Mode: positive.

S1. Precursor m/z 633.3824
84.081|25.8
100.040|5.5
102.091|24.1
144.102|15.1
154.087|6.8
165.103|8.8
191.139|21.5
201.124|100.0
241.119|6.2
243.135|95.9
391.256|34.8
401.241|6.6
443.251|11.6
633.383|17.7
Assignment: Ion C28H53N6O10+, likely [M+H]+ of C28H52N6O10; structure open. (p = 0.94). RT = 201 s.
Assigned peaks: 84.081 C5H10N+; 100.040 C4H6NO2+; 102.091 C5H12NO+; 144.102 C7H14NO2+; 154.087 C8H12NO2+; 165.103 C9H13N2O+; 191.139 C8H19N2O3+; 201.124 C9H17N2O3+; 241.119 C11H17N2O4+; 391.256 C17H35N4O6+; 401.241 C18H33N4O6+; 443.251 C20H35N4O7+ (C8H18N2O3 lost); 633.383 C28H53N6O10+ (precursor)
Possible structures for C28H52N6O10 [M+H]+ (probability): CC(=O)N(O)CCCCCNC(=O)CCC(=O)N(O)CCCCCNC(=O)CCC(=O)N(O)CCCCCNC(=O)C(C)O (in silico): 0.20; other: 0.80

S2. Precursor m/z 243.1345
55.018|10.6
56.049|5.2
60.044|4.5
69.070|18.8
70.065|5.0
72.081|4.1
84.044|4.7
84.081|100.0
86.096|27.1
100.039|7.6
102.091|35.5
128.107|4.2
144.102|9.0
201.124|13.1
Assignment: The ion is C11H19N2O4+. Possibly formed in the source. (p = 1.00). RT = 203 s.
Assigned peaks: 55.018 C3H3O+ (C8H16N2O3 lost); 56.049 C3H6N+ (C8H13NO4 lost); 60.044 C2H6NO+ (C9H13NO3 lost); 69.070 C5H9+ (C6H10N2O4 lost); 70.065 C4H8N+ (C7H11NO4 lost); 72.081 C4H10N+ (C7H9NO4 lost); 84.044 C4H6NO+ (C7H13NO3 lost); 84.081 C5H10N+ (C6H9NO4 lost); 86.096 C5H12N+ (C6H7NO4 lost); 100.039 C4H6NO2+ (C7H13NO2 lost); 102.091 C5H12NO+ (C6H7NO3 lost); 128.107 C7H14NO+ (C4H5NO3 lost); 144.102 C7H14NO2+ (C4H5NO2 lost); 201.124 C9H17N2O3+ (C2H2O lost)

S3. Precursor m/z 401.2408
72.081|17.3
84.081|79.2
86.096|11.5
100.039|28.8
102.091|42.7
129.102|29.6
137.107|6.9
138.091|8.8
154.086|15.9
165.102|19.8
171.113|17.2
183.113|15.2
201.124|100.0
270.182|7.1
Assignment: Tentative: Bisucaberin (C18H32N4O6, [M+H]+), O=C1CCC(=O)N(O)CCCCCNC(=O)CCC(=O)N(O)CCCCCN1, or a close isomer. RT = 206 s.
Assigned peaks: 72.081 C4H10N+; 84.081 C5H10N+; 86.096 C5H12N+; 100.039 C4H6NO2+; 102.091 C5H12NO+; 137.107 C8H13N2+; 138.091 C8H12NO+; 154.086 C8H12NO2+; 165.102 C9H13N2O+; 183.113 C9H15N2O2+; 201.124 C9H17N2O3+

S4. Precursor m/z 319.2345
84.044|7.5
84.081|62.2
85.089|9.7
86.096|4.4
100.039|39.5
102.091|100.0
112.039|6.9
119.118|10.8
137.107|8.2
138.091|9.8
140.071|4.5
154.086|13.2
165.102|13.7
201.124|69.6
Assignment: Ion C14H31N4O4+, likely [M+H]+ of C14H30N4O4; structure open. (p = 0.93). RT = 208 s.
Assigned peaks: 84.044 C4H6NO+; 84.081 C5H10N+; 86.096 C5H12N+; 100.039 C4H6NO2+; 102.091 C5H12NO+; 112.039 C5H6NO2+; 119.118 C5H15N2O+; 137.107 C8H13N2+ (C6H18N2O4 lost); 138.091 C8H12NO+ (C6H19N3O3 lost); 140.071 C7H10NO2+ (C7H21N3O2 lost); 154.086 C8H12NO2+ (C6H19N3O2 lost); 165.102 C9H13N2O+ (C5H18N2O3 lost); 201.124 C9H17N2O3+ (C5H14N2O lost)
Possible structures for C14H30N4O4 [M+H]+ (probability): NCCCCCN(O)C(=O)CCC(=O)NCCCCCNO (in silico): 0.17; NCCCCCN(O)C(=O)CCC(=O)N(O)CCCCCN (in silico): 0.04; other: 0.79

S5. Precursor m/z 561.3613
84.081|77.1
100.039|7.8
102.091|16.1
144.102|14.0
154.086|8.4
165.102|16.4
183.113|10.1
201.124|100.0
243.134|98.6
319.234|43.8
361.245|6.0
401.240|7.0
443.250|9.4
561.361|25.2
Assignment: C25H48N6O8, seen as [M+H]+. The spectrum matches deferoxamine, CC(=O)N(O)CCCCCNC(=O)CCC(=O)N(O)CCCCCNC(=O)CCC(=O)N(O)CCCCCN (MSI level 2). RT = 209 s.
Assigned peaks: 84.081 C5H10N+; 100.039 C4H6NO2+; 102.091 C5H12NO+; 144.102 C7H14NO2+; 154.086 C8H12NO2+; 165.102 C9H13N2O+; 183.113 C9H15N2O2+; 201.124 C9H17N2O3+; 319.234 C14H31N4O4+; 361.245 C16H33N4O5+; 401.240 C18H33N4O6+ (C7H16N2O2 lost); 443.250 C20H35N4O7+ (C5H14N2O lost); 561.361 C25H49N6O8+ (precursor)

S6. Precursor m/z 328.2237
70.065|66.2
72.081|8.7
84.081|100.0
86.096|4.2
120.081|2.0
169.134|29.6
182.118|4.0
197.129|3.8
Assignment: Ion C16H30N3O4+, likely [M+H]+ of C16H29N3O4; structure open. (p = 1.00). RT = 211 s.
Assigned peaks: 70.065 C4H8N+; 72.081 C4H10N+; 84.081 C5H10N+; 86.096 C5H12N+; 169.134 C9H17N2O+ (C7H13NO3 lost); 182.118 C10H16NO2+ (C6H14N2O2 lost)
Possible structures for C16H29N3O4 [M+H]+ (probability): Pro-Val-Ile, CCC(C)C(NC(=O)C(NC(=O)C1CCCN1)C(C)C)C(=O)O: 0.31; other: 0.69

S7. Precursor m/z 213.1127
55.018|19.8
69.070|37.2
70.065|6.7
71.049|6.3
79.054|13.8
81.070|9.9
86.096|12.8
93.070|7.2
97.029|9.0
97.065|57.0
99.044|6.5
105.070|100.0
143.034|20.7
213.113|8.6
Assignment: Level 4: C11H17O4+. RT = 212 s.
Assigned peaks: 55.018 C3H3O+ (C8H14O3 lost); 69.070 C5H9+ (C6H8O4 lost); 71.049 C4H7O+ (C7H10O3 lost); 79.054 C6H7+ (C5H10O4 lost); 81.070 C6H9+ (C5H8O4 lost); 93.070 C7H9+ (C4H8O4 lost); 97.029 C5H5O2+ (C6H12O2 lost); 97.065 C6H9O+ (C5H8O3 lost); 99.044 C5H7O2+ (C6H10O2 lost); 105.070 C8H9+ (C3H8O4 lost); 143.034 C6H7O4+ (C5H10 lost); 213.113 C11H17O4+ (precursor)

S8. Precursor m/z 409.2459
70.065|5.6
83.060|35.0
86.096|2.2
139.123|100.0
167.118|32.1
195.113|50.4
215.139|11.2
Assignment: Ion C20H33N4O5+, likely [M+H]+ of C20H32N4O5; structure open. Likely class: Carboxylic acids and derivatives. (p = 0.93). RT = 212 s.
Assigned peaks: 70.065 C4H8N+; 83.060 C4H7N2+; 139.123 C8H15N2+; 167.118 C9H15N2O+; 195.113 C10H15N2O2+; 215.139 C10H19N2O3+ (C10H14N2O2 lost)

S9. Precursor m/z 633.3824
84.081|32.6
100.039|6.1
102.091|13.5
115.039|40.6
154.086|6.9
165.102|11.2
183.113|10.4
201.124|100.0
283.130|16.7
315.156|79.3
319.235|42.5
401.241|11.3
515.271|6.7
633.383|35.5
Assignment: Ion C28H53N6O10+, likely [M+H]+ of C28H52N6O10; structure open. Likely class: Fatty Acyls. (p = 0.97). RT = 217 s.
Assigned peaks: 84.081 C5H10N+; 100.039 C4H6NO2+; 102.091 C5H12NO+; 115.039 C5H7O3+; 154.086 C8H12NO2+; 165.102 C9H13N2O+; 183.113 C9H15N2O2+; 201.124 C9H17N2O3+; 319.235 C14H31N4O4+; 401.241 C18H33N4O6+; 515.271 C23H39N4O9+ (C5H14N2O lost); 633.383 C28H53N6O10+ (precursor)

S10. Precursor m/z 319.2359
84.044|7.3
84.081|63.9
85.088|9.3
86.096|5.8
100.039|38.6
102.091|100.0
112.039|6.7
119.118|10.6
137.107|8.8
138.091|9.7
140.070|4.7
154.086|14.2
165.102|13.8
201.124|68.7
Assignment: The ion is C14H31N4O4+. Possibly formed in the source. (p = 0.93). RT = 218 s.
Assigned peaks: 84.044 C4H6NO+; 84.081 C5H10N+; 86.096 C5H12N+; 100.039 C4H6NO2+; 102.091 C5H12NO+; 112.039 C5H6NO2+; 119.118 C5H15N2O+; 137.107 C8H13N2+ (C6H18N2O4 lost); 138.091 C8H12NO+ (C6H19N3O3 lost); 140.070 C7H10NO2+ (C7H21N3O2 lost); 154.086 C8H12NO2+ (C6H19N3O2 lost); 165.102 C9H13N2O+ (C5H18N2O3 lost); 201.124 C9H17N2O3+ (C5H14N2O lost)

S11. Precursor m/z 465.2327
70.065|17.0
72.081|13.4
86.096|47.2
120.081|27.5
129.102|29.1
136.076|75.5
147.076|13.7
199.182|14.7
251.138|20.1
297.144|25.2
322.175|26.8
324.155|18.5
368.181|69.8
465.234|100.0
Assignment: Ion C20H34N4NaO7+, likely [M+Na]+ of C20H34N4O7; structure open. Another ion of the same compound would help confirm this. (p = 0.90). RT = 219 s.
Assigned peaks: 70.065 C4H8N+; 72.081 C4H10N+; 86.096 C5H12N+; 120.081 C8H10N+; 129.102 C6H13N2O+; 136.076 C8H10NO+; 147.076 C5H11N2O3+; 199.182 C11H23N2O+; 251.138 C13H19N2O3+; 297.144 C14H21N2O5+ (C6H13N2NaO2 lost); 322.175 C16H24N3O4+ (C4H10NNaO3 lost); 324.155 C15H22N3O5+ (C5H12NNaO2 lost); 368.181 C17H26N3O6+ (C3H8NNaO lost); 465.234 C20H34N4NaO7+ (precursor)

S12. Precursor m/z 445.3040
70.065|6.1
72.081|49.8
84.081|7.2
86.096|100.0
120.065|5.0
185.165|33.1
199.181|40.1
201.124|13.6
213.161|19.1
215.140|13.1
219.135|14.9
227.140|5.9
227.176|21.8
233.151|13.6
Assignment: Ion C21H41N4O6+, likely [M+H]+ of C21H40N4O6; structure open. (p = 0.97). RT = 220 s.
Assigned peaks: 70.065 C4H8N+; 72.081 C4H10N+; 84.081 C5H10N+; 86.096 C5H12N+; 120.065 C4H10NO3+; 185.165 C10H21N2O+; 199.181 C11H23N2O+; 201.124 C9H17N2O3+; 213.161 C11H21N2O2+; 215.140 C10H19N2O3+; 219.135 C9H19N2O4+; 227.140 C11H19N2O3+; 227.176 C12H23N2O2+; 233.151 C10H21N2O4+

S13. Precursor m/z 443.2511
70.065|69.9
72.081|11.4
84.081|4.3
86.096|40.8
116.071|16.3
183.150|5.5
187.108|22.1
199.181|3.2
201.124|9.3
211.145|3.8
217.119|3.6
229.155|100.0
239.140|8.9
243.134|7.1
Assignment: Ion C20H35N4O7+, likely [M+H]+ of C20H34N4O7; structure open. (p = 0.95). RT = 220 s.
Assigned peaks: 70.065 C4H8N+; 72.081 C4H10N+; 84.081 C5H10N+; 86.096 C5H12N+; 116.071 C5H10NO2+; 183.150 C10H19N2O+; 187.108 C8H15N2O3+; 201.124 C9H17N2O3+; 229.155 C11H21N2O3+; 239.140 C12H19N2O3+; 243.134 C11H19N2O4+
Possible structures for C20H34N4O7 [M+H]+ (probability): CC(C)CC(NC(=O)C1CCCN1C(=O)C(NC(=O)C(N)CC(=O)O)C(C)C)C(=O)O (in silico): 0.07; CCC(C)C(NC(=O)C1CCCN1C(=O)C(NC(=O)C(N)CC(=O)O)C(C)C)C(=O)O (in silico): 0.04; other: 0.89

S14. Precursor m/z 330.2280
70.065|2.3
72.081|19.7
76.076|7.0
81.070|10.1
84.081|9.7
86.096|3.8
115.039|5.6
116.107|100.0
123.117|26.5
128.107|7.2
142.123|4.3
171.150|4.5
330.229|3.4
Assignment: Ion C17H32NO5+, likely [M+H]+ of C17H31NO5; structure open. Likely class: Fatty Acyls. (p = 0.95). RT = 222 s.
Assigned peaks: 72.081 C4H10N+; 76.076 C3H10NO+; 81.070 C6H9+; 84.081 C5H10N+; 115.039 C5H7O3+; 116.107 C6H14NO+; 123.117 C9H15+; 128.107 C7H14NO+; 142.123 C8H16NO+ (C9H16O4 lost); 330.229 C17H32NO5+ (precursor)
Possible structures for C17H31NO5 [M+H]+ (probability): COCCN1C(C)(C)CC(OC(=O)CCCC(=O)O)CC1(C)C (in silico): 0.09; COCCN1C(C)(C)CC(OC(=O)CCC(=O)OC)CC1(C)C (in silico): 0.06; other: 0.85

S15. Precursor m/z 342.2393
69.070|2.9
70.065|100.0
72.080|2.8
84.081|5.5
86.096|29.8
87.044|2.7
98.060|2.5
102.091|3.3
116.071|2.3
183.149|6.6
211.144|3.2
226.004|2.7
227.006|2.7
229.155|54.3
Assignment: [M+H]+ of diprotin A (C17H31N3O4); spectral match. C(C)C(C)C(N)C(=O)N1CCCC1C(=O)NC(C(=O)O)C(C)CC Isomers are not excluded. Compound class: Organic acids and derivatives / Carboxylic acids and derivatives. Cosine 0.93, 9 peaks. RT = 227 s.
Assigned peaks: 69.070 C5H9+; 70.065 C4H8N+; 86.096 C5H12N+; 98.060 C5H8NO+; 116.071 C5H10NO2+; 183.149 C10H19N2O+ (C7H13NO3 lost); 211.144 C11H19N2O2+ (C6H13NO2 lost); 229.155 C11H21N2O3+ (C6H11NO lost)

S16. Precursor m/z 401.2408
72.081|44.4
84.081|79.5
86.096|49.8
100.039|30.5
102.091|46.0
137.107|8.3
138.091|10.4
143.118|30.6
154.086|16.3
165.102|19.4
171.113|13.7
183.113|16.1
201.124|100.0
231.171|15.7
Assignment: Tentative: Bisucaberin (C18H32N4O6, [M+H]+), O=C1CCC(=O)N(O)CCCCCNC(=O)CCC(=O)N(O)CCCCCN1, or a close isomer. RT = 229 s.
Assigned peaks: 72.081 C4H10N+; 84.081 C5H10N+; 86.096 C5H12N+; 100.039 C4H6NO2+; 102.091 C5H12NO+; 137.107 C8H13N2+; 138.091 C8H12NO+; 154.086 C8H12NO2+; 165.102 C9H13N2O+; 183.113 C9H15N2O2+; 201.124 C9H17N2O3+

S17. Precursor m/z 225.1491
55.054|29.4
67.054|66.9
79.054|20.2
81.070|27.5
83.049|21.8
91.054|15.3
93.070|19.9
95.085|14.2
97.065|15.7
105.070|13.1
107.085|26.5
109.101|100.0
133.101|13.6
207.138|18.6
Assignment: The ion is C13H21O3+. (p = 1.00). RT = 231 s.
Assigned peaks: 55.054 C4H7+ (C9H14O3 lost); 67.054 C5H7+ (C8H14O3 lost); 79.054 C6H7+ (C7H14O3 lost); 81.070 C6H9+ (C7H12O3 lost); 83.049 C5H7O+ (C8H14O2 lost); 91.054 C7H7+ (C6H14O3 lost); 93.070 C7H9+ (C6H12O3 lost); 95.085 C7H11+ (C6H10O3 lost); 97.065 C6H9O+ (C7H12O2 lost); 105.070 C8H9+ (C5H12O3 lost); 107.085 C8H11+ (C5H10O3 lost); 109.101 C8H13+ (C5H8O3 lost); 133.101 C10H13+ (C3H8O3 lost); 207.138 C13H19O2+ (H2O lost)

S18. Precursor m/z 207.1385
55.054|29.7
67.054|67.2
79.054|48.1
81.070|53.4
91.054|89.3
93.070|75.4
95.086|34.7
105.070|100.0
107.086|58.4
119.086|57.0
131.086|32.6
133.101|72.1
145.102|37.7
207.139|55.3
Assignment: The ion is C13H19O2+. (p = 1.00). RT = 231 s.
Assigned peaks: 55.054 C4H7+ (C9H12O2 lost); 67.054 C5H7+ (C8H12O2 lost); 79.054 C6H7+ (C7H12O2 lost); 81.070 C6H9+ (C7H10O2 lost); 91.054 C7H7+ (C6H12O2 lost); 93.070 C7H9+ (C6H10O2 lost); 95.086 C7H11+ (C6H8O2 lost); 105.070 C8H9+ (C5H10O2 lost); 107.086 C8H11+ (C5H8O2 lost); 119.086 C9H11+ (C4H8O2 lost); 131.086 C10H11+ (C3H8O2 lost); 133.101 C10H13+ (C3H6O2 lost); 145.102 C11H13+ (C2H6O2 lost); 207.139 C13H19O2+ (precursor)

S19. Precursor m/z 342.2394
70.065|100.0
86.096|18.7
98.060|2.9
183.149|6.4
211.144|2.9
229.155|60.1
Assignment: Level 2: diprotin A | C17H31N3O4 | [M+H]+ | CCC(C)C(N)C(=O)N1CCCC1C(=O)NC(C(=O)O)C(C)CC Stereochemistry is not determined. RT = 232 s.
Assigned peaks: 70.065 C4H8N+; 86.096 C5H12N+; 98.060 C5H8NO+; 183.149 C10H19N2O+ (C7H13NO3 lost); 211.144 C11H19N2O2+ (C6H13NO2 lost); 229.155 C11H21N2O3+ (C6H11NO lost)

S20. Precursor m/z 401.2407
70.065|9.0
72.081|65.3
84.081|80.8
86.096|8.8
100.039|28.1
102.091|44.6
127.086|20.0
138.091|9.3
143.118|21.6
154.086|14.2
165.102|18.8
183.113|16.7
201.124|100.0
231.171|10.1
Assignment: Tentative: Bisucaberin (C18H32N4O6, [M+H]+), O=C1CCC(=O)N(O)CCCCCNC(=O)CCC(=O)N(O)CCCCCN1, or a close isomer. RT = 238 s.
Assigned peaks: 70.065 C4H8N+; 72.081 C4H10N+; 84.081 C5H10N+; 86.096 C5H12N+; 100.039 C4H6NO2+; 102.091 C5H12NO+; 127.086 C6H11N2O+; 138.091 C8H12NO+; 154.086 C8H12NO2+; 165.102 C9H13N2O+; 183.113 C9H15N2O2+; 201.124 C9H17N2O3+

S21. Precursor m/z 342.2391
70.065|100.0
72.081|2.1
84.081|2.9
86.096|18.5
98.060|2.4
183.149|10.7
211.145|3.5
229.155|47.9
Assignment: Neutral formula C17H31N3O4 ([M+H]+); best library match diprotin A, SMILES CCC(C)C(N)C(=O)N1CCCC1C(=O)NC(C(=O)O)C(C)CC. A positional isomer or stereoisomer could give the same spectrum. Compound class: Organic acids and derivatives / Carboxylic acids and derivatives. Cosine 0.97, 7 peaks. RT = 238 s.
Assigned peaks: 70.065 C4H8N+; 86.096 C5H12N+; 98.060 C5H8NO+; 183.149 C10H19N2O+ (C7H13NO3 lost); 211.145 C11H19N2O2+ (C6H13NO2 lost); 229.155 C11H21N2O3+ (C6H11NO lost)

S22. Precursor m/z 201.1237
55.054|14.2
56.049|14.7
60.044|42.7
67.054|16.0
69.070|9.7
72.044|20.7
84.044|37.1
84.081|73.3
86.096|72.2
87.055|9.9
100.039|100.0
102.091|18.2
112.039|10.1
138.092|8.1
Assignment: The ion is C9H17N2O3+. Possibly formed in the source. (p = 0.99). RT = 239 s.
Assigned peaks: 55.054 C4H7+ (C5H10N2O3 lost); 56.049 C3H6N+ (C6H11NO3 lost); 60.044 C2H6NO+ (C7H11NO2 lost); 67.054 C5H7+ (C4H10N2O3 lost); 69.070 C5H9+ (C4H8N2O3 lost); 72.044 C3H6NO+ (C6H11NO2 lost); 84.044 C4H6NO+ (C5H11NO2 lost); 84.081 C5H10N+ (C4H7NO3 lost); 86.096 C5H12N+ (C4H5NO3 lost); 87.055 C3H7N2O+ (C6H10O2 lost); 100.039 C4H6NO2+ (C5H11NO lost); 102.091 C5H12NO+ (C4H5NO2 lost); 112.039 C5H6NO2+ (C4H11NO lost); 138.092 C8H12NO+ (CH5NO2 lost)

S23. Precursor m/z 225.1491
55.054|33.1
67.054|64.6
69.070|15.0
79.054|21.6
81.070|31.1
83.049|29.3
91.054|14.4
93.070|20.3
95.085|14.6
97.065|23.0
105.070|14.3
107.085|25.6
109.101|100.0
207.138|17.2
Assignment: The ion is C13H21O3+. (p = 1.00). RT = 240 s.
Assigned peaks: 55.054 C4H7+ (C9H14O3 lost); 67.054 C5H7+ (C8H14O3 lost); 69.070 C5H9+ (C8H12O3 lost); 79.054 C6H7+ (C7H14O3 lost); 81.070 C6H9+ (C7H12O3 lost); 83.049 C5H7O+ (C8H14O2 lost); 91.054 C7H7+ (C6H14O3 lost); 93.070 C7H9+ (C6H12O3 lost); 95.085 C7H11+ (C6H10O3 lost); 97.065 C6H9O+ (C7H12O2 lost); 105.070 C8H9+ (C5H12O3 lost); 107.085 C8H11+ (C5H10O3 lost); 109.101 C8H13+ (C5H8O3 lost); 207.138 C13H19O2+ (H2O lost)

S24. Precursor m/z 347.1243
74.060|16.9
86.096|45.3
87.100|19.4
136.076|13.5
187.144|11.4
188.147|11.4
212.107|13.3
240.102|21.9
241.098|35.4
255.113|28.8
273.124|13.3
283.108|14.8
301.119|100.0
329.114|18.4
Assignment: The ion is C17H19N2O6+. (p = 0.99). RT = 241 s.
Assigned peaks: 74.060 C3H8NO+; 86.096 C5H12N+; 136.076 C8H10NO+; 212.107 C14H14NO+ (C3H5NO5 lost); 240.102 C15H14NO2+ (C2H5NO4 lost); 241.098 C14H13N2O2+ (C3H6O4 lost); 255.113 C15H15N2O2+ (C2H4O4 lost); 273.124 C15H17N2O3+ (C2H2O3 lost); 283.108 C16H15N2O3+ (CH2O2 + H2O lost); 301.119 C16H17N2O4+ (CH2O2 lost); 329.114 C17H17N2O5+ (H2O lost)

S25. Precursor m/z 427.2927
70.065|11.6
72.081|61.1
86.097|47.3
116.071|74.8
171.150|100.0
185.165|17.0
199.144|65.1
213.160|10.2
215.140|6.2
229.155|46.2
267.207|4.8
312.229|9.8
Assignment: Ion C21H39N4O5+, likely [M+H]+ of C21H38N4O5; structure open. (p = 0.99). RT = 244 s.
Assigned peaks: 70.065 C4H8N+; 72.081 C4H10N+; 86.097 C5H12N+; 116.071 C5H10NO2+; 171.150 C9H19N2O+; 185.165 C10H21N2O+; 199.144 C10H19N2O2+; 213.160 C11H21N2O2+; 215.140 C10H19N2O3+; 229.155 C11H21N2O3+ (C10H18N2O2 lost); 267.207 C15H27N2O2+ (C6H12N2O3 lost); 312.229 C16H30N3O3+ (C5H9NO2 lost)
Possible structures for C21H38N4O5 [M+H]+ (probability): CC(C)CC(NC(=O)C(NC(=O)C(N)C(C)C)C(C)C)C(=O)N1CCCC1C(=O)O (in silico): 0.09; CCC(C)C(NC(=O)C(NC(=O)C(N)C(C)C)C(C)C)C(=O)N1CCCC1C(=O)O (in silico): 0.05; other: 0.86

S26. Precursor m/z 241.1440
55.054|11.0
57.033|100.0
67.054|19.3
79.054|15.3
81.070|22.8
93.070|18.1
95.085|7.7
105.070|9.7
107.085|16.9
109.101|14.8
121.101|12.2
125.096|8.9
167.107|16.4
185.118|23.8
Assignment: Ion C13H21O4+, likely [M+H]+ of C13H20O4; structure open. (p = 0.95). RT = 245 s.
Assigned peaks: 55.054 C4H7+ (C9H14O4 lost); 57.033 C3H5O+ (C10H16O3 lost); 67.054 C5H7+ (C8H14O4 lost); 79.054 C6H7+ (C7H14O4 lost); 81.070 C6H9+ (C7H12O4 lost); 93.070 C7H9+ (C6H12O4 lost); 95.085 C7H11+ (C6H10O4 lost); 105.070 C8H9+ (C5H12O4 lost); 107.085 C8H11+ (C5H10O4 lost); 109.101 C8H13+ (C5H8O4 lost); 121.101 C9H13+ (C4H8O4 lost); 125.096 C8H13O+ (C5H8O3 lost); 167.107 C10H15O2+ (C3H6O2 lost); 185.118 C10H17O3+ (C3H4O lost)

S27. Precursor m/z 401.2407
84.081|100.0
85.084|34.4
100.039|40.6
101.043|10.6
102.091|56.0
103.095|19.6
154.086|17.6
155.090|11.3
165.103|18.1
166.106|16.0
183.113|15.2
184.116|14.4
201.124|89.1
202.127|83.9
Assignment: The ion is C18H33N4O6+. (p = 1.00). RT = 246 s.
Assigned peaks: 84.081 C5H10N+; 100.039 C4H6NO2+; 102.091 C5H12NO+; 154.086 C8H12NO2+; 165.103 C9H13N2O+; 183.113 C9H15N2O2+; 201.124 C9H17N2O3+

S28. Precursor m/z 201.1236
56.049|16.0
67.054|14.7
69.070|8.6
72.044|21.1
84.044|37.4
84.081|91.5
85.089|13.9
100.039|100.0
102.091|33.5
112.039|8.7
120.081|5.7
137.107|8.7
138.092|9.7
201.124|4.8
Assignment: The ion is C9H17N2O3+. Possibly formed in the source. (p = 0.99). RT = 246 s.
Assigned peaks: 56.049 C3H6N+ (C6H11NO3 lost); 67.054 C5H7+ (C4H10N2O3 lost); 69.070 C5H9+ (C4H8N2O3 lost); 72.044 C3H6NO+ (C6H11NO2 lost); 84.044 C4H6NO+ (C5H11NO2 lost); 84.081 C5H10N+ (C4H7NO3 lost); 100.039 C4H6NO2+ (C5H11NO lost); 102.091 C5H12NO+ (C4H5NO2 lost); 112.039 C5H6NO2+ (C4H11NO lost); 120.081 C8H10N+ (CH7NO3 lost); 137.107 C8H13N2+ (CH2O2 + H2O lost); 138.092 C8H12NO+ (CH5NO2 lost); 201.124 C9H17N2O3+ (precursor)

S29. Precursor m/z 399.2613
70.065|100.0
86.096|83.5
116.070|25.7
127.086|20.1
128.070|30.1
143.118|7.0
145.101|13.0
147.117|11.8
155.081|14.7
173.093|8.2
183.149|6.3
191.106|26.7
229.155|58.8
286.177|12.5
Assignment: Ion C19H35N4O5+, likely [M+H]+ of C19H34N4O5; structure open. Likely class: Polypeptides. (p = 0.95). RT = 248 s.
Assigned peaks: 70.065 C4H8N+; 86.096 C5H12N+; 116.070 C5H10NO2+; 127.086 C6H11N2O+; 128.070 C6H10NO2+; 143.118 C7H15N2O+; 145.101 C11H13+; 147.117 C11H15+; 155.081 C7H11N2O2+; 173.093 C7H13N2O3+; 183.149 C10H19N2O+; 191.106 C12H15O2+; 229.155 C11H21N2O3+ (C8H14N2O2 lost); 286.177 C13H24N3O4+ (C6H11NO lost)
Possible structures for C19H34N4O5 [M+H]+ (probability): CCC(C)C(NC(=O)CN)C(=O)NC(C(=O)N1CCCC1C(=O)O)C(C)CC (in silico): 0.07; CCC(C)C(NC(=O)CN)C(=O)NC(CC(C)C)C(=O)N1CCCC1C(=O)O (in silico): 0.06; other: 0.87

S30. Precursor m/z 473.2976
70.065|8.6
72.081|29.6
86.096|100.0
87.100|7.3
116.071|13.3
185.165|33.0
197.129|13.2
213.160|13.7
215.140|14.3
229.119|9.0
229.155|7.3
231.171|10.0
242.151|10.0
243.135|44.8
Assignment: Ion C22H41N4O7+, likely [M+H]+ of C22H40N4O7; structure open. (p = 0.96). RT = 253 s.
Assigned peaks: 70.065 C4H8N+; 72.081 C4H10N+; 86.096 C5H12N+; 116.071 C5H10NO2+; 185.165 C10H21N2O+; 197.129 C10H17N2O2+; 213.160 C11H21N2O2+; 215.140 C10H19N2O3+; 229.119 C10H17N2O4+; 229.155 C11H21N2O3+; 231.171 C11H23N2O3+; 242.151 C11H20N3O3+; 243.135 C11H19N2O4+

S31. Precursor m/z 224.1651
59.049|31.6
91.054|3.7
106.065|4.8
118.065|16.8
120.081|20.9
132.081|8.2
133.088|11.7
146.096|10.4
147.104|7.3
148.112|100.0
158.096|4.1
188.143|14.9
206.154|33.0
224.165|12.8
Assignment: The ion is C13H22NO2+. Likely class: Benzene and substituted derivatives. (p = 1.00). RT = 253 s.
Assigned peaks: 59.049 C3H7O+ (C10H15NO lost); 106.065 C7H8N+ (C6H14O2 lost); 118.065 C8H8N+ (C5H14O2 lost); 120.081 C8H10N+ (C5H12O2 lost); 146.096 C10H12N+ (C3H10O2 lost); 148.112 C10H14N+ (C3H8O2 lost); 158.096 C11H12N+ (C2H10O2 lost); 188.143 C13H18N+ (2 H2O lost); 206.154 C13H20NO+ (H2O lost); 224.165 C13H22NO2+ (precursor)

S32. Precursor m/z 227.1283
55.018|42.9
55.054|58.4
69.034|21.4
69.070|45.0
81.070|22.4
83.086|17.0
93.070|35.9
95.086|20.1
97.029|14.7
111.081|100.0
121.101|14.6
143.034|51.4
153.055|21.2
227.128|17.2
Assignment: The ion is C12H19O4+. (p = 1.00). RT = 254 s.
Assigned peaks: 55.018 C3H3O+ (C9H16O3 lost); 55.054 C4H7+ (C8H12O4 lost); 69.034 C4H5O+ (C8H14O3 lost); 69.070 C5H9+ (C7H10O4 lost); 81.070 C6H9+ (C6H10O4 lost); 83.086 C6H11+ (C6H8O4 lost); 93.070 C7H9+ (C5H10O4 lost); 95.086 C7H11+ (C5H8O4 lost); 97.029 C5H5O2+ (C7H14O2 lost); 111.081 C7H11O+ (C5H8O3 lost); 121.101 C9H13+ (C3H6O4 lost); 143.034 C6H7O4+ (C6H12 lost); 153.055 C8H9O3+ (C4H10O lost); 227.128 C12H19O4+ (precursor)

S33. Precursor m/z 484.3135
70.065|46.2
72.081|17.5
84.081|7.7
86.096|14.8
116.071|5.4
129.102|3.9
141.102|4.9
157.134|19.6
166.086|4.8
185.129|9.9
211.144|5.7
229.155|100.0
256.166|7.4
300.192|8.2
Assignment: Ion C23H42N5O6+, likely [M+H]+ of C23H41N5O6; structure open. Likely class: Polypeptides. (p = 0.93). RT = 256 s.
Assigned peaks: 70.065 C4H8N+; 72.081 C4H10N+; 84.081 C5H10N+; 86.096 C5H12N+; 116.071 C5H10NO2+; 141.102 C7H13N2O+; 157.134 C8H17N2O+; 166.086 C9H12NO2+; 185.129 C9H17N2O2+; 211.144 C11H19N2O2+; 229.155 C11H21N2O3+; 256.166 C12H22N3O3+; 300.192 C14H26N3O4+ (C9H16N2O2 lost)

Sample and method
Sample origin: Streptomyces coelicolor
Mass spectrometer: Orbitrap ID-X
This injection: method: Orbitrap ID-X LC-MS/MS; extract: butanol
Data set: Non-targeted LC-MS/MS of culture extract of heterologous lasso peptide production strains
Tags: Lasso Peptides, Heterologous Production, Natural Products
